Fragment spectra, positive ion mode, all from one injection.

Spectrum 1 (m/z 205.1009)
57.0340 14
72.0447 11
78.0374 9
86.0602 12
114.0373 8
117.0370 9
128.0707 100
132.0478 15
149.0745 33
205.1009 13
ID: Likely formula C8H16N2O2S ([M+H]+, ion C8H17N2O2S+). Class: Carboxylic acids and derivatives. (p = 0.95). Retention 2.9 min.
Structure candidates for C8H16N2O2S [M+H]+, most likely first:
CCC(=O)NCCC(=O)NCCS (in silico) (10%)
not listed (90%)
Fragment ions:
57.0340 C3H5O+ loss of C5H12N2OS
72.0447 C3H6NO+ loss of C5H11NOS
78.0374 C2H8NS+ loss of C6H9NO2
86.0602 C4H8NO+ loss of C4H9NOS
114.0373 C5H8NS+ loss of C3H9NO2
117.0370 C5H9OS+ loss of C3H8N2O
128.0707 C6H10NO2+ loss of C2H7NS
132.0478 C5H10NOS+ loss of C3H7NO
149.0745 C5H13N2OS+ loss of C3H4O
205.1009 precursor

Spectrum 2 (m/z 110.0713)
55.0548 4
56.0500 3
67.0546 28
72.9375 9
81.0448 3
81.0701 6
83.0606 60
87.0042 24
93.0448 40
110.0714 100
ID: Ion formula C5H8N3+; adduct and structure open. (p = 1.00). Retention 3.5 min.
Fragment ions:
55.0548 C4H7+ loss of CHN3
56.0500 C3H6N+ loss of C2H2N2
81.0448 C4H5N2+ loss of CH3N
83.0606 C4H7N2+ loss of HCN
93.0448 C5H5N2+ loss of NH3
110.0714 precursor

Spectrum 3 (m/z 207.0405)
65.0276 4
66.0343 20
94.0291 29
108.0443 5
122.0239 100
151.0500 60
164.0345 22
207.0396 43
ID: Likely formula C9H6N2O4 ([M+H]+, ion C9H7N2O4+). (p = 0.92). Retention 0.8 min.
Fragment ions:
66.0343 C4H4N+ loss of C5H3NO4
94.0291 C5H4NO+ loss of C4H3NO3
108.0443 C6H6NO+ loss of C3HNO3
122.0239 C6H4NO2+ loss of C3H3NO2
151.0500 C7H7N2O2+ loss of C2O2
164.0345 C8H6NO3+ loss of HNCO
207.0396 precursor

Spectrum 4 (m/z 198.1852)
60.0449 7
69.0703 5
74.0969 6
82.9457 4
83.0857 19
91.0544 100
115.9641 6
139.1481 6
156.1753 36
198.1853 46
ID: Likely formula C12H23NO ([M+H]+, ion C12H24NO+). (p = 0.85). Retention 11.8 min.
Fragment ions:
60.0449 C2H6NO+ loss of C10H18
69.0703 C5H9+ loss of C7H15NO
74.0969 C4H12N+ loss of C8H12O
83.0857 C6H11+ loss of C6H13NO
91.0544 C7H7+ loss of C5H17NO
139.1481 C10H19+ loss of C2H5NO
156.1753 C10H22N+ loss of C2H2O
198.1853 precursor

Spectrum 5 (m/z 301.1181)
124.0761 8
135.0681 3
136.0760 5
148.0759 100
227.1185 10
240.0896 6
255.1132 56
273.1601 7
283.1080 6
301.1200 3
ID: Likely formula C16H16N2O4 ([M+H]+, ion C16H17N2O4+). (p = 0.89). Retention 3.5 min.
Fragment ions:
124.0761 C7H10NO+ loss of C9H7NO3
136.0760 C8H10NO+ loss of C8H7NO3
148.0759 C9H10NO+ loss of C7H7NO3
227.1185 C14H15N2O+ loss of C2H2O3
255.1132 C15H15N2O2+ loss of CH2O2
283.1080 C16H15N2O3+ loss of H2O
301.1200 precursor

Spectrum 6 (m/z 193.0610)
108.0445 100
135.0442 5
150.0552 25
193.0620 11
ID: Ion C9H9N2O3+; neutral C9H8N2O3, RDBE 7; structure open. Retention 0.6 min.
Fragment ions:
108.0445 C6H6NO+ loss of C3H3NO2
135.0442 C8H7O2+ loss of CH2N2O
150.0552 C8H8NO2+ loss of HNCO
193.0620 precursor

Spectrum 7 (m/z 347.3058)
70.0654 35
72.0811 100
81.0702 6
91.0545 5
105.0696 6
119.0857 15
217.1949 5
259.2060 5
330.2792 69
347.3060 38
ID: Ion formula C22H39N2O+; adduct and structure open. (p = 1.00). Retention 4.9 min.
Fragment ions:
70.0654 C4H8N+
72.0811 C4H10N+
81.0702 C6H9+
91.0545 C7H7+
105.0696 C8H9+
119.0857 C9H11+
217.1949 C16H25+ loss of C6H14N2O
259.2060 C18H27O+ loss of C4H12N2
330.2792 C22H36NO+ loss of NH3
347.3060 precursor

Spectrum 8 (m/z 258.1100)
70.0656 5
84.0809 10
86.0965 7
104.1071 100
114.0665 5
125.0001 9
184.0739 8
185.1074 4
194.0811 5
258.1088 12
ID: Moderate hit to Glycero-3-phosphocholine, C[N+](C)(C)CCOP(=O)(O)OCC(O)CO; C8H21NO6P as [M]+. The formula is firmer than the structure. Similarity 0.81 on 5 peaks. Retention 0.4 min.
Fragment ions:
86.0965 C5H12N+ loss of C3H9O6P
104.1071 C5H14NO+ loss of C3H7O5P
125.0001 C2H6O4P+ loss of C6H15NO2
184.0739 C5H15NO4P+ loss of C3H6O2
258.1088 precursor

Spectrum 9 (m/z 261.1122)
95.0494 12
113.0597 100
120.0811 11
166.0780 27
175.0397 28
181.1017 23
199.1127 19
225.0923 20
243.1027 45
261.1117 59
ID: Level 4: C15H17O4+. Retention 3.5 min.
Fragment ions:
95.0494 C6H7O+ loss of C9H10O3
113.0597 C6H9O2+ loss of C9H8O2
166.0780 C13H10+•
175.0397 C10H7O3+ loss of C5H10O
181.1017 C14H13+ loss of CH4O4
199.1127 C14H15O+ loss of CH2O3
225.0923 C15H13O2+ loss of 2 H2O
243.1027 C15H15O3+ loss of H2O
261.1117 precursor

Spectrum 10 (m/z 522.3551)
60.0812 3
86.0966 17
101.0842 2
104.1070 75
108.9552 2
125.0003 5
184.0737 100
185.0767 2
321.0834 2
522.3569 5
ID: LPC 18:1, C26H52NO7P, [M+H]+; lysophosphatidylcholine by its class-specific fragments. Retention 6.4 min.
Fragment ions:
86.0966 C5H12N+
104.1070 C5H14NO+
125.0003 C2H6O4P+
184.0737 C5H15NO4P+
522.3569 precursor

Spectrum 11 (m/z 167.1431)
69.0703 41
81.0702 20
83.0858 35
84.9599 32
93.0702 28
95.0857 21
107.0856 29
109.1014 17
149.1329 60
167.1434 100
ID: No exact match. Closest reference: Citronellic acid, CC(C)=CCCC(C)CC(=O)O ([M+H-H2O]+ 153.1274), shifted by +14.0157 (+CH2). Ion formula C11H19O+. Probably one more CH2 (methylated form or homolog); the site is not known. Retention 4.4 min.
Fragment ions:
69.0703 C5H9+ loss of C6H10O
81.0702 C6H9+ loss of C5H10O
83.0858 C6H11+ loss of C5H8O
93.0702 C7H9+ loss of C4H10O
95.0857 C7H11+ loss of C4H8O
107.0856 C8H11+ loss of C3H8O
109.1014 C8H13+ loss of C3H6O
149.1329 C11H17+ loss of H2O
167.1434 precursor

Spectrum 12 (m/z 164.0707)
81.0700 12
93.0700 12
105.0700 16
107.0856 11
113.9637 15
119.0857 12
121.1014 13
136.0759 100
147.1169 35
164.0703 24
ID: Ion formula C9H10NO2+; adduct and structure open. (p = 0.98). Retention 3.4 min.
Structure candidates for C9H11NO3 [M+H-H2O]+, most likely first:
Tyrosine, NC(Cc1ccc(O)cc1)C(=O)O (15%)
2-(2-imino-6-oxocyclohexylidene)propanoic acid, CC(C(=O)O)=C1C(=N)CCCC1=O (5%)
CC(=O)c1c(CO)cnc(C)c1O (4%)
3-Hydroxyphenylalanine, NC(Cc1cccc(O)c1)C(=O)O (3%)
not listed (73%)
Fragment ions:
81.0700 C6H9+ loss of C3HNO2
93.0700 C7H9+ loss of C2HNO2
105.0700 C8H9+ loss of CHNO2
136.0759 C8H10NO+ loss of CO
164.0703 precursor

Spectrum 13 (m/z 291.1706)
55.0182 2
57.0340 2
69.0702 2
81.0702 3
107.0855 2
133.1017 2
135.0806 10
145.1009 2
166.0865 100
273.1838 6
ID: Formula only (level 4): C16H22N2O3, [M+H]+. Retention 3.0 min.
Fragment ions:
135.0806 C9H11O+ loss of C7H12N2O2
166.0865 C9H12NO2+ loss of C7H11NO

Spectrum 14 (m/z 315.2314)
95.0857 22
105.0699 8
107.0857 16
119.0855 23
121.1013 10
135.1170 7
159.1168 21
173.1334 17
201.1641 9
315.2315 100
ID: Ion formula C21H31O2+; adduct and structure open. (p = 1.00). Retention 5.7 min.
Structure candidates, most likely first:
5beta-dihydrodeoxycorticosterone, CC12CCC(=O)CC1CCC1C2CCC2(C)C(C(=O)CO)CCC12 as [M+H-H2O]+ (11%)
Tetrahydrodeoxycortisol, CC12CCC(O)CC1CCC1C2CCC2(C)C1CCC2(O)C(=O)CO as [M+H-2H2O]+ (5%)
not listed (84%)
Fragment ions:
95.0857 C7H11+
105.0699 C8H9+
107.0857 C8H11+
119.0855 C9H11+ loss of C12H20O2
121.1013 C9H13+ loss of C12H18O2
135.1170 C10H15+ loss of C11H16O2
159.1168 C12H15+ loss of C9H16O2
173.1334 C13H17+ loss of C8H14O2
201.1641 C15H21+ loss of C6H10O2
315.2315 precursor

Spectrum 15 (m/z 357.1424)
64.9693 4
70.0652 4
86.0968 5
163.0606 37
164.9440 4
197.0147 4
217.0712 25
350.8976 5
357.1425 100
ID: Ion formula C17H22N2NaO5+; adduct and structure open. Another ion of the same compound would help confirm this. (p = 0.93). Retention 2.9 min.
Fragment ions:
70.0652 C4H8N+
86.0968 C5H12N+
163.0606 C6H11O5+ loss of C11H11N2Na
217.0712 C10H12NNaO3+•
357.1425 precursor

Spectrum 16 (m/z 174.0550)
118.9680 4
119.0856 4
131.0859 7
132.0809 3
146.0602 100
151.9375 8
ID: Ion formula C10H8NO2+; adduct and structure open. (p = 1.00). Retention 5.9 min.
Structure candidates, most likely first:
(2-oxo-2,3-dihydro-1H-indol-3-yl)acetic acid, O=C(O)CC1C(O)=Nc2ccccc21 as [M+H-H2O]+ (26%)
N-Phenylmaleimide, O=C1C=CC(=O)N1c1ccccc1 as [M+H]+ (4%)
not listed (70%)
Fragment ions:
146.0602 C9H8NO+ loss of CO

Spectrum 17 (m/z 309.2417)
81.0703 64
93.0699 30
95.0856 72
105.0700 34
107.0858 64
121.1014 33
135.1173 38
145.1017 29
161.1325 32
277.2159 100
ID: Ion formula C19H33O3+; adduct and structure open. (p = 0.92). Retention 5.1 min.
Fragment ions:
81.0703 C6H9+
93.0699 C7H9+
95.0856 C7H11+
105.0700 C8H9+
107.0858 C8H11+
121.1014 C9H13+ loss of C10H20O3
135.1173 C10H15+ loss of C9H18O3
145.1017 C11H13+ loss of C8H20O3
161.1325 C12H17+ loss of C7H16O3
277.2159 C18H29O2+ loss of CH4O

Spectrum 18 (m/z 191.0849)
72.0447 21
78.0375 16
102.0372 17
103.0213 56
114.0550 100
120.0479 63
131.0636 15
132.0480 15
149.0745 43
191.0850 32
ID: Likely formula C7H14N2O2S ([M+H]+, ion C7H15N2O2S+). (p = 0.90). Retention 2.5 min.
Structure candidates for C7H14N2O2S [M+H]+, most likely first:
S-[2-(3-aminopropanoylamino)ethyl] ethanethioate, CC(=O)SCCNC(=O)CCN (38%)
CC(=O)NCCC(=O)SCCN (in silico) (4%)
not listed (58%)
Fragment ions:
72.0447 C3H6NO+ loss of C4H9NOS
78.0375 C2H8NS+ loss of C5H7NO2
102.0372 C4H8NS+ loss of C3H7NO2
103.0213 C4H7OS+ loss of C3H8N2O
114.0550 C5H8NO2+ loss of C2H7NS
120.0479 C4H10NOS+ loss of C3H5NO
131.0636 C5H11N2S+ loss of C2H4O2
132.0480 C5H10NOS+ loss of C2H5NO
149.0745 C5H13N2OS+ loss of C2H2O
191.0850 precursor

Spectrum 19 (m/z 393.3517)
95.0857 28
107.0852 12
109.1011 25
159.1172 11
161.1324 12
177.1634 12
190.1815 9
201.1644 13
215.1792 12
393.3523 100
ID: Tentative composition C29H45+. (p = 0.66). Retention 7.9 min.
Fragment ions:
95.0857 C7H11+
107.0852 C8H11+
109.1011 C8H13+
159.1172 C12H15+
161.1324 C12H17+
177.1634 C13H21+
201.1644 C15H21+ loss of C14H24
215.1792 C16H23+ loss of C13H22
393.3523 precursor

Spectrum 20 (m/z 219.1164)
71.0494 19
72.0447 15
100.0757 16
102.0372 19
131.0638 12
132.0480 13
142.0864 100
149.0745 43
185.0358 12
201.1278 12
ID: Likely formula C9H18N2O2S ([M+H]+, ion C9H19N2O2S+). Class: Carboxylic acids and derivatives. (p = 0.96). Retention 3.4 min.
Structure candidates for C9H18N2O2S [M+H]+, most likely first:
CC(C)C(=O)NCCC(=O)NCCS (in silico) (16%)
N-[3-oxo-3-(2-sulfanylethylamino)propyl]butanamide, CCCC(=O)NCCC(=O)NCCS (8%)
not listed (76%)
Fragment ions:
71.0494 C4H7O+ loss of C5H12N2OS
72.0447 C3H6NO+ loss of C6H13NOS
100.0757 C5H10NO+ loss of C4H9NOS
102.0372 C4H8NS+ loss of C5H11NO2
131.0638 C5H11N2S+ loss of C4H8O2
132.0480 C5H10NOS+ loss of C4H9NO
142.0864 C7H12NO2+ loss of C2H7NS
149.0745 C5H13N2OS+ loss of C4H6O

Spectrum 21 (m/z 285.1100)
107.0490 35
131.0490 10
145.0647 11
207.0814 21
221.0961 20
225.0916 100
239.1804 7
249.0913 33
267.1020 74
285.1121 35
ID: Ion formula C15H18NaO4+; adduct and structure open. Another ion of the same compound would help confirm this. (p = 0.97). Retention 3.3 min.
Fragment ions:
107.0490 C7H7O+ loss of C8H11NaO3
131.0490 C9H7O+ loss of C6H11NaO3
145.0647 C10H9O+ loss of C5H9NaO3
207.0814 C15H11O+ loss of H7NaO3
225.0916 C15H13O2+ loss of H5NaO2
285.1121 precursor

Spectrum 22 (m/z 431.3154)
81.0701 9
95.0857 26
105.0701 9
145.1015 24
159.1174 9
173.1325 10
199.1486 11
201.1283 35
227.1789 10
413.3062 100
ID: Ion formula C27H43O4+; adduct and structure open. Class: Steroids and steroid derivatives. (p = 1.00). Retention 4.4 min.
Fragment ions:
81.0701 C6H9+
95.0857 C7H11+
105.0701 C8H9+
145.1015 C11H13+
159.1174 C12H15+
173.1325 C13H17+
199.1486 C15H19+
201.1283 C14H17O+
227.1789 C17H23+
413.3062 C27H41O3+ loss of H2O

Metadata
Source: Mus musculus
MS platform: Q Exactive
Setting: chronic disruption of rhythms
Method: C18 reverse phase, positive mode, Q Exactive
Latitude and longitude as deposited: 40.10 N, 107.25 W
Time: day 62
Treatment: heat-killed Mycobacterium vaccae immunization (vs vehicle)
Strain: C57BL/6N
Material: feces
Social defeat: SD
Project: ONR Primary - Stool
